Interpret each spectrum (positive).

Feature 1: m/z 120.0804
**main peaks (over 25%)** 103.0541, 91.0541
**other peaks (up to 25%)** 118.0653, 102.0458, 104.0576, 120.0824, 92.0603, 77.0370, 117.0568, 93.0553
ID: Composition C8H10N+; not identified further. Retention time: 0.5 min.
Assigned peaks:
91.0541 C7H7+ loss of CH3N
103.0541 C8H7+ loss of NH3

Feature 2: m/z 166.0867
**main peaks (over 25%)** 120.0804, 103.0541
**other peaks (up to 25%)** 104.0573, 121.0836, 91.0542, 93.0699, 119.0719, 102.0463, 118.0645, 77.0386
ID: Neutral formula C9H11NO2 ([M+H]+); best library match Phenylalanine, SMILES NC(Cc1ccccc1)C(=O)O. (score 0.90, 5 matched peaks). Retention time: 0.5 min.
Assigned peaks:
91.0542 C7H7+ benzyl/tropylium
93.0699 C7H9+ loss of C2H3NO2
103.0541 C8H7+ loss of CH5NO2
120.0804 C8H10N+ phenylalanine immonium

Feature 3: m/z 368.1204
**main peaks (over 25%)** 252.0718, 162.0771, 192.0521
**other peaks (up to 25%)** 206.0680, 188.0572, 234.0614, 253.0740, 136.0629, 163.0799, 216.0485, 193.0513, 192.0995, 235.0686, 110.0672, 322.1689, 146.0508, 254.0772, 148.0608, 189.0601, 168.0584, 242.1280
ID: Ion C14H18N5O7+, likely [M+H]+ of C14H17N5O7; structure open. Retention time: 0.7 min.
Assigned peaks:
188.0572 C8H6N5O+
192.0521 C7H6N5O2+
206.0680 C8H8N5O2+
252.0718 C9H10N5O4+
Chance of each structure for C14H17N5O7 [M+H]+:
O=C(O)CC(Nc1ncnc2c1ncn2C1CC(O)C(CO)O1)C(=O)O (in silico) 21%
none of these 79%

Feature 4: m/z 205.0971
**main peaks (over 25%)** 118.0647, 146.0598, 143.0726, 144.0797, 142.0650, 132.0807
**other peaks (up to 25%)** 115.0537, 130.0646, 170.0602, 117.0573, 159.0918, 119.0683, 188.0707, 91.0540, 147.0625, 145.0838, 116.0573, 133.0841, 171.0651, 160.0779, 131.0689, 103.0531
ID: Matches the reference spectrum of Tryptophan. Formula C11H12N2O2, ion [M+H]+, structure NC(Cc1c[nH]c2ccccc12)C(=O)O. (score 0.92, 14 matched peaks). Retention time: 0.8 min.
Assigned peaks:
91.0540 C7H7+
115.0537 C9H7+ loss of C2H6N2O2
118.0647 C8H8N+ loss of C3H5NO2
130.0646 C9H8N+ indolylmethyl (quinolinium)
132.0807 C9H10N+ loss of C2H3NO2
142.0650 C10H8N+ loss of CH5NO2
144.0797 C10H10N+ loss of CH3NO2
146.0598 C9H8NO+ loss of C2H5NO
159.0918 C10H11N2+ tryptophan immonium
170.0602 C11H8NO+ loss of H2O + NH3
188.0707 C11H10NO2+ loss of NH3

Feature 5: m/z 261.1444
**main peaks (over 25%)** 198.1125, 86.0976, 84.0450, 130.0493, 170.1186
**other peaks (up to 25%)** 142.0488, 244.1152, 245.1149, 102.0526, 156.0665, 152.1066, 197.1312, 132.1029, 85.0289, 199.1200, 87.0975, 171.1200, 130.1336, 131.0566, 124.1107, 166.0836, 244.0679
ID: Tentative: gamma-Glutamylleucine (C11H20N2O5, [M+H]+), CC(C)CC(N=C(O)CCC(N)C(=O)O)C(=O)O, or a close isomer. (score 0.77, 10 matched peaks). Retention time: 0.8 min.
Assigned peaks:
84.0450 C4H6NO+
86.0976 C5H12N+
130.0493 C5H8NO3+
132.1029 C6H14NO2+
142.0488 C6H8NO3+
152.1066 C9H14NO+
170.1186 C9H16NO2+ loss of C2H5NO3
198.1125 C10H16NO3+ loss of CH5NO2

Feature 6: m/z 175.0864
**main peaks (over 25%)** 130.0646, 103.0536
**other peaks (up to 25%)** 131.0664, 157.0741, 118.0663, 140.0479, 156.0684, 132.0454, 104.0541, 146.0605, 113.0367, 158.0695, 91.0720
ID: Ion C10H11N2O+, likely [M+H]+ of C10H10N2O; structure open. Retention time: 0.8 min.
Assigned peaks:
103.0536 C8H7+ loss of C2H4N2O
130.0646 C9H8N+ loss of CH3NO
Chance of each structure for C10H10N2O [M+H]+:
2-amino-1-(1H-indol-3-yl)ethanone, NCC(=O)c1c[nH]c2ccccc12 17%
none of these 83%

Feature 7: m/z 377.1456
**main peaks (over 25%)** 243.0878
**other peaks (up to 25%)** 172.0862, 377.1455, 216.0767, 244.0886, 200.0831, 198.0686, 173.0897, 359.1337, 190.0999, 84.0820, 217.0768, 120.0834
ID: Formula C17H20N4O6, ion [M+H]+. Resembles Riboflavin (Cc1cc2nc3c(O)nc(=O)nc-3n(CC(O)C(O)C(O)CO)c2cc1C) but not peak for peak; possibly an isomer. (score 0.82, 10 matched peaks). Retention time: 2.8 min.
Assigned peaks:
172.0862 C10H10N3+
216.0767 C11H10N3O2+
217.0768 C15H9N2+
377.1455 precursor

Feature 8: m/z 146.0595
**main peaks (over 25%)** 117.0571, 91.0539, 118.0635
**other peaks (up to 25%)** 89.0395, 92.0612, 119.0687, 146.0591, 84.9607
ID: Composition C9H8NO+; not identified further. Retention time: 3.1 min.
Assigned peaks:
89.0395 C7H5+ loss of C2H3NO
91.0539 C7H7+ loss of C2HNO
146.0591 precursor

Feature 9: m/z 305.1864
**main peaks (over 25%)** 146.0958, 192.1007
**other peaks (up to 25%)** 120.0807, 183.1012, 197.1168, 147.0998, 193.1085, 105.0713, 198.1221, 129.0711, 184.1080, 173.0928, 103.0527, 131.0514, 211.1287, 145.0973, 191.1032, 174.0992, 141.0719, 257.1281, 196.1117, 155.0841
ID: Ion C17H25N2O3+, likely [M+H]+ of C17H24N2O3; structure open. Likely class: Carboxylic acids and derivatives. Retention time: 3.5 min.
Assigned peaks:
120.0807 C8H10N+
146.0958 C10H12N+
183.1012 C10H15O3+
192.1007 C11H14NO2+
197.1168 C11H17O3+
Chance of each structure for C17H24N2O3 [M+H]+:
CC(NC(Cc1ccccc1)C(=O)O)C(=O)NC1CCCC1 (in silico) 18%
none of these 82%

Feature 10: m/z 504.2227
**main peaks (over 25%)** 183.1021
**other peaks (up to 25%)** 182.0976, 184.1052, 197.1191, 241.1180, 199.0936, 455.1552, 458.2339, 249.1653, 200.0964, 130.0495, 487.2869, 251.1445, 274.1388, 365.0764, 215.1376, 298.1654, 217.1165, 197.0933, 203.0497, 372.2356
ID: No annotation. Retention time: 3.7 min.

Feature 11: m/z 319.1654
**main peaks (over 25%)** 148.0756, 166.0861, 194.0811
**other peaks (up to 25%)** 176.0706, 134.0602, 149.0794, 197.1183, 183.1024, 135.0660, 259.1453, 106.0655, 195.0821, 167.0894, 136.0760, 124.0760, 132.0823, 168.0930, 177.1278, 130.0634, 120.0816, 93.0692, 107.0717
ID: Ion C17H23N2O4+, likely [M+H]+ of C17H22N2O4; structure open. Retention time: 3.8 min.
Assigned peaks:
106.0655 C7H8N+
124.0760 C7H10NO+
134.0602 C8H8NO+
135.0660 C5H11O4+
136.0760 C8H10NO+
148.0756 C9H10NO+
166.0861 C9H12NO2+
176.0706 C10H10NO2+
183.1024 C10H15O3+
194.0811 C10H12NO3+
197.1183 C11H17O3+
259.1453 C15H19N2O2+ loss of C2H4O2

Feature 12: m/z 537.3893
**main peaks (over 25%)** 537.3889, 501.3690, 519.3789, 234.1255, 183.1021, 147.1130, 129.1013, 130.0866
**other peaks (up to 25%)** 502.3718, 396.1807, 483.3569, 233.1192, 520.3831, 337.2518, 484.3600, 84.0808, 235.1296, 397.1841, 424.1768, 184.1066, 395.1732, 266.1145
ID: Ion C30H53N2O6+, likely [M+H]+ of C30H52N2O6; structure open. Retention time: 3.9 min.
Assigned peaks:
84.0808 C5H10N+
129.1013 C6H13N2O+
130.0866 C6H12NO2+
147.1130 C6H15N2O2+
183.1021 C10H15O3+
483.3569 C30H47N2O3+ loss of 3 H2O
501.3690 C30H49N2O4+ loss of 2 H2O
519.3789 C30H51N2O5+ loss of H2O
537.3889 precursor

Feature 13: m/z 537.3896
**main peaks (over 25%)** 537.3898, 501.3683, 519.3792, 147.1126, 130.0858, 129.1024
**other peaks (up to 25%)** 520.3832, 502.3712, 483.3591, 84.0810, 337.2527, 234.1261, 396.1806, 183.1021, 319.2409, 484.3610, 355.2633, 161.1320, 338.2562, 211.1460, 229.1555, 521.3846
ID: Ion C30H53N2O6+, likely [M+H]+ of C30H52N2O6; structure open. Retention time: 4.0 min.
Assigned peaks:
84.0810 C5H10N+
129.1024 C6H13N2O+
130.0858 C6H12NO2+
147.1126 C6H15N2O2+
161.1320 C12H17+
183.1021 C10H15O3+
229.1555 C11H21N2O3+
234.1261 C17H16N+
483.3591 C30H47N2O3+ loss of 3 H2O
501.3683 C30H49N2O4+ loss of 2 H2O
519.3792 C30H51N2O5+ loss of H2O
537.3898 precursor

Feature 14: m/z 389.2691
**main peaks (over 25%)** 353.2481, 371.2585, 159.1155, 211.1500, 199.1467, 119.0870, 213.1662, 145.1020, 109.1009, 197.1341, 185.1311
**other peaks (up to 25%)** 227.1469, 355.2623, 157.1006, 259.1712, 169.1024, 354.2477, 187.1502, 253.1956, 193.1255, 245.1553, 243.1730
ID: Composition C24H37O4+; not identified further. Retention time: 4.6 min.
Assigned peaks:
109.1009 C8H13+
145.1020 C11H13+
157.1006 C12H13+
159.1155 C12H15+
185.1311 C14H17+
199.1467 C15H19+
243.1730 C17H23O+
245.1553 C16H21O2+
253.1956 C19H25+
353.2481 C24H33O2+ loss of 2 H2O
371.2585 C24H35O3+ loss of H2O

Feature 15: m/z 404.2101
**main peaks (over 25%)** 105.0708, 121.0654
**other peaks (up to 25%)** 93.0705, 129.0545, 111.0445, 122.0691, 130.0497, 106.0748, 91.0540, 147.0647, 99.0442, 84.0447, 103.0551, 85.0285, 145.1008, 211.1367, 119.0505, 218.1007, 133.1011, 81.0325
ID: Ion C22H30NO6+, likely [M+NH4]+ of C22H26O6; structure open. Retention time: 5.3 min.
Assigned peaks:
91.0540 C7H7+
93.0705 C7H9+
105.0708 C8H9+
111.0445 C6H7O2+
121.0654 C8H9O+
129.0545 C6H9O3+
Chance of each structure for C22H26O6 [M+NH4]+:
Cc1ccc(C2OC3COC(c4ccc(C)cc4)OC3C(C(O)CO)O2)cc1 47%
Cc1ccc(C2OCC(C(O)C(O)C3COC(c4ccc(C)cc4)O3)O2)cc1 9%
Cc1ccccc1C1OC2COC(c3ccccc3C)OC2C(C(O)CO)O1 4%
Cc1ccc(C2OCC(C3OC(c4ccc(C)cc4)OC3C(O)CO)O2)cc1 3%
none of these 37%

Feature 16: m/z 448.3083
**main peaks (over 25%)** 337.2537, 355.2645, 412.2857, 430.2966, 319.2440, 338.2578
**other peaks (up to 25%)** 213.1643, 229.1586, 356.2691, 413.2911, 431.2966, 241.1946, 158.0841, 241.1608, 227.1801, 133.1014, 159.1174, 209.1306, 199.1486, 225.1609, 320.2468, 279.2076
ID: Composition C26H42NO5+; not identified further. Likely class: Steroids and steroid derivatives. Retention time: 5.4 min.
Assigned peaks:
133.1014 C10H13+
159.1174 C12H15+
199.1486 C15H19+
209.1306 C16H17+
213.1643 C16H21+
227.1801 C17H23+
229.1586 C16H21O+
241.1946 C18H25+
319.2440 C24H31+
337.2537 C24H33O+
355.2645 C24H35O2+ loss of C2H7NO3
412.2857 C26H38NO3+ loss of 2 H2O
430.2966 C26H40NO4+ loss of H2O

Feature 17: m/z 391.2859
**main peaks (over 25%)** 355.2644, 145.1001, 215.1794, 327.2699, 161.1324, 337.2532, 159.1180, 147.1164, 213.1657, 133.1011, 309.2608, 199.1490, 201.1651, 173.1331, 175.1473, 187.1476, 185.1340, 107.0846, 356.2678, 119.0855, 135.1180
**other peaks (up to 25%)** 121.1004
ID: Neutral formula C24H38O4 ([M+H]+); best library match 12-Ketolithocholic acid, SMILES CC(CCC(=O)O)C1CCC2C3CCC4CC(O)CCC4(C)C3CC(=O)C12C. Retention time: 5.5 min.
Assigned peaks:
107.0846 C8H11+
119.0855 C9H11+
121.1004 C9H13+
133.1011 C10H13+
135.1180 C10H15+
145.1001 C11H13+
147.1164 C11H15+
161.1324 C12H17+
173.1331 C13H17+
175.1473 C13H19+
187.1476 C14H19+
199.1490 C15H19+
201.1651 C15H21+
215.1794 C16H23+
327.2699 C23H35O+ loss of CH2O2 + H2O
337.2532 C24H33O+ loss of 3 H2O
355.2644 C24H35O2+ loss of 2 H2O

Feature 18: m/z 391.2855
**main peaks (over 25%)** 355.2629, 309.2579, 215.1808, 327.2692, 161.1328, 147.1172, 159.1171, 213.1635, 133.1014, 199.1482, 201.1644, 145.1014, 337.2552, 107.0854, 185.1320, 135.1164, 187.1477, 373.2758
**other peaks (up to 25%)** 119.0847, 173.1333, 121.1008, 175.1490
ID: 12-Ketolithocholic acid, C24H38O4, [M+H]+, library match (level 2). SMILES CC(CCC(=O)O)C1CCC2C3CCC4CC(O)CCC4(C)C3CC(=O)C12C. Retention time: 5.5 min.
Assigned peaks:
107.0854 C8H11+
119.0847 C9H11+
121.1008 C9H13+
133.1014 C10H13+
135.1164 C10H15+
145.1014 C11H13+
147.1172 C11H15+
159.1171 C12H15+
161.1328 C12H17+
173.1333 C13H17+
175.1490 C13H19+
185.1320 C14H17+
187.1477 C14H19+
199.1482 C15H19+
201.1644 C15H21+
213.1635 C16H21+
215.1808 C16H23+
309.2579 C23H33+ loss of CH6O4
327.2692 C23H35O+ loss of CH2O2 + H2O
355.2629 C24H35O2+ loss of 2 H2O
373.2758 C24H37O3+ loss of H2O

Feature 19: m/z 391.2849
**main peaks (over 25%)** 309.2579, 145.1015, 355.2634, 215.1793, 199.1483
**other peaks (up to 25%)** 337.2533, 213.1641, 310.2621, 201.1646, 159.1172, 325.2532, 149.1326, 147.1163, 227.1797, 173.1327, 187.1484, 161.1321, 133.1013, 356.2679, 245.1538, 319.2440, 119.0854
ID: [M+H]+ of 12-Ketolithocholic acid (C24H38O4); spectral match. CC(CCC(=O)O)C1CCC2C3CCC4CC(O)CCC4(C)C3CC(=O)C12C. Retention time: 5.6 min.
Assigned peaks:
119.0854 C9H11+
133.1013 C10H13+
145.1015 C11H13+
147.1163 C11H15+
149.1326 C11H17+
159.1172 C12H15+
161.1321 C12H17+
173.1327 C13H17+
187.1484 C14H19+
199.1483 C15H19+
201.1646 C15H21+
213.1641 C16H21+
215.1793 C16H23+
227.1797 C17H23+
245.1538 C16H21O2+
309.2579 C23H33+ loss of CH6O4
319.2440 C24H31+ loss of H8O4
337.2533 C24H33O+ loss of 3 H2O
355.2634 C24H35O2+ loss of 2 H2O

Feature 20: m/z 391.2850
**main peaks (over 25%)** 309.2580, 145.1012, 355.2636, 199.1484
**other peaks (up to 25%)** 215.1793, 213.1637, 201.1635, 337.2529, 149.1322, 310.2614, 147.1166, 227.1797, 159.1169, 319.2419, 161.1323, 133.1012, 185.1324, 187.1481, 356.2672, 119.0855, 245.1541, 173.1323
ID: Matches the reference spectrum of 12-Ketolithocholic acid. Formula C24H38O4, ion [M+H]+, structure CC(CCC(=O)O)C1CCC2C3CCC4CC(O)CCC4(C)C3CC(=O)C12C. Retention time: 5.7 min.
Assigned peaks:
119.0855 C9H11+
133.1012 C10H13+
145.1012 C11H13+
147.1166 C11H15+
149.1322 C11H17+
159.1169 C12H15+
161.1323 C12H17+
173.1323 C13H17+
185.1324 C14H17+
187.1481 C14H19+
199.1484 C15H19+
201.1635 C15H21+
213.1637 C16H21+
215.1793 C16H23+
227.1797 C17H23+
245.1541 C16H21O2+
309.2580 C23H33+ loss of CH6O4
319.2419 C24H31+ loss of H8O4
337.2529 C24H33O+ loss of 3 H2O
355.2636 C24H35O2+ loss of 2 H2O

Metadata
Organism or sample type: Mus musculus
Acquired on: impact
Study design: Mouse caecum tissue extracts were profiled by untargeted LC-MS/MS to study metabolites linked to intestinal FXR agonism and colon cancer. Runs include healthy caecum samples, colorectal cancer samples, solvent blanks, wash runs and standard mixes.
Run details: extract: methanol-water (1:1); material: caecum tissue; method: C18 RP-UHPLC, Bruker Maxis Impact, positive ESI; health: healthy
Dataset: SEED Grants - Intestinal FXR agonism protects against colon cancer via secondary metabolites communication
